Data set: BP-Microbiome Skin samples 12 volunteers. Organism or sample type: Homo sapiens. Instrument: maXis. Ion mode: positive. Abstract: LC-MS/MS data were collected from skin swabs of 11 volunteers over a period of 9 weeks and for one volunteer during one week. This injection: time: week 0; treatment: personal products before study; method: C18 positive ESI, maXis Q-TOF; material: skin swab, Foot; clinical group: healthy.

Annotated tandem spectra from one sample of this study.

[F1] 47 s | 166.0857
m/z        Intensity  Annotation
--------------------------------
83.0383    28
92.0621    34
93.0681    74
94.0622    27
102.8777   29
103.0536   56         C8H7+ loss of CH5NO2
104.0607   38
107.0445   33
120.0061   31
120.0803   999        C8H10N+ loss of CH2O2
120.9618   32
121.0825   119
124.0886   31
125.9869   29
131.0497   68         C9H7O+ loss of H2O + NH3
132.0629   35
133.0631   37
139.0169   28
142.9658   36
146.1927   42
148.9795   52
149.0602   76         C9H9O2+ loss of NH3
150.0685   42
162.0097   35
166.0872   767        C9H12NO2+ (precursor)
Identity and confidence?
Likely formula C9H11NO2 ([M+H]+, ion C9H12NO2+).
Chance of each structure: Cinnamic acid, O=C(O)C=Cc1ccccc1 as [M+NH4]+ 16%; Phenylalanine, NC(Cc1ccccc1)C(=O)O as [M+H]+ 9%; none of these 75%

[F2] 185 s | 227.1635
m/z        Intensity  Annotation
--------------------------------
99.0448    175        C5H7O2+ loss of C8H16O
107.0794   249
109.1005   264        C8H13+ loss of C5H10O3
115.1456   183
119.0845   179        C9H11+ loss of C4H12O3
121.1017   202        C9H13+ loss of C4H10O3
123.0835   202
125.0949   812        C8H13O+ loss of C5H10O2
127.1123   839        C8H15O+ loss of C5H8O2
133.1005   416        C10H13+ loss of C3H10O3
135.0771   198
137.0946   218        C9H13O+ loss of C4H10O2
139.1107   194        C9H15O+ loss of C4H8O2
141.0895   245        C8H13O2+ loss of C5H10O
143.1037   237
145.0460   260
149.0911   198
150.1318   214
151.1115   626        C10H15O+ loss of C3H8O2
152.1186   237
155.1097   229
157.1216   194        C9H17O2+ loss of C4H6O
159.9600   218
167.1457   241
169.1242   225
173.1317   505        C13H17+ loss of 3 H2O
183.1055   214
191.0989   214
191.1428   723        C13H19O+ loss of 2 H2O
209.1532   925        C13H21O2+ loss of H2O
210.1514   529
211.1407   237
214.0824   253
217.0829   210
223.0872   206
227.1640   999        C13H23O3+ (precursor)
Annotation?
Composition C13H23O3+; not identified further.

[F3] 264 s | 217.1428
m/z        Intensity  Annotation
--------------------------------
83.0473    31
83.0854    28         C6H11+ loss of C5H10O4
87.0417    21
93.0696    22         C7H9+ loss of C4H12O4
97.0802    23
97.1005    153        C7H13+ loss of C4H8O4
98.1044    24
107.0859   102        C8H11+ loss of C3H10O4
109.1021   29         C8H13+ loss of C3H8O4
110.9167   21
125.0962   288        C8H13O+ loss of C3H8O3
126.0957   37
127.8861   19
135.0812   56         C9H11O+ loss of C2H10O3
143.1060   39         C8H15O2+ loss of C3H6O2
149.9858   22
153.0911   83         C9H13O2+ loss of C2H8O2
154.0936   47
156.0818   19
158.0824   25
171.0994   63
171.1376   110        C10H19O2+ loss of CH2O2
173.0996   25
173.1231   23
182.1250   18
188.9128   25
188.9866   22
189.1119   84         C9H17O4+ loss of C2H4
190.1169   24
193.0003   20
197.0367   28
199.1314   160        C11H19O3+ loss of H2O
199.1772   32
200.1301   45
205.1095   30
217.1433   999        C11H21O4+ (precursor)
Annotation?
Composition C11H21O4+; not identified further.

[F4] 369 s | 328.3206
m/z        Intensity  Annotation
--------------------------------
97.0646    45         C6H9O+
97.0999    57         C7H13+
107.0857   108        C8H11+
109.0966   48
110.1018   48
110.9755   45
123.1184   65
141.1298   61
156.1837   51
167.0748   60
178.1021   75
186.8530   48
194.2148   53
196.1700   47
211.1955   49
213.1645   45
227.1168   67
230.0230   61
231.2245   49
237.0862   71
239.2429   45
243.1080   51
251.0634   67
264.2763   53
268.2659   54
273.2019   44
280.3031   179
281.3029   58
281.3480   48
282.2857   56
285.1587   77
293.2858   52         C20H37O+ loss of H2O + NH3
310.3081   999        C20H40NO+ loss of H2O
311.3086   140
312.3116   55
328.3226   149        C20H42NO2+ (precursor)
Annotation?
Composition C20H42NO2+; not identified further.

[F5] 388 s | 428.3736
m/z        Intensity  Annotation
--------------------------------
115.9578   50
125.0961   123        C8H13O+
149.0744   39
151.0860   63
161.0659   86
166.8848   86
201.1884   52
213.1733   97
241.1439   52
268.1295   106
269.1494   123
269.7465   121
275.1935   106
303.2071   80
309.2778   999        C20H37O2+ loss of C5H13NO2
310.2851   190
311.2770   88
312.2738   65
312.3230   52         C20H42NO+ loss of C5H8O3
321.1712   101
329.8252   123
334.1609   71
359.8069   71
369.1581   58
371.1545   88
379.8525   127
382.2934   117
383.2230   119
401.2017   138
403.1391   67
425.1446   88
428.3731   893        C25H50NO4+ (precursor)
Annotation?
Composition C25H50NO4+; not identified further.

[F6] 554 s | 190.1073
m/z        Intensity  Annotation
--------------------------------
87.0445    682        C4H7O2+ loss of C4H9NO2
88.0444    175
93.0606    57
120.9642   203
122.0818   199        C4H12NO3+ loss of C4H4O
125.0984   132
129.8451   145
130.0850   962        C6H12NO2+ loss of C2H4O2
144.1021   233        C7H14NO2+ loss of CH2O2
147.0041   98
148.0898   283
150.0956   125
161.0811   138        C7H13O4+ loss of CH3N
162.0919   44
165.9386   175
172.0951   192        C8H14NO3+ loss of H2O
190.1075   999        C8H16NO4+ (precursor)
What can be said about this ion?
Composition C8H16NO4+; not identified further.
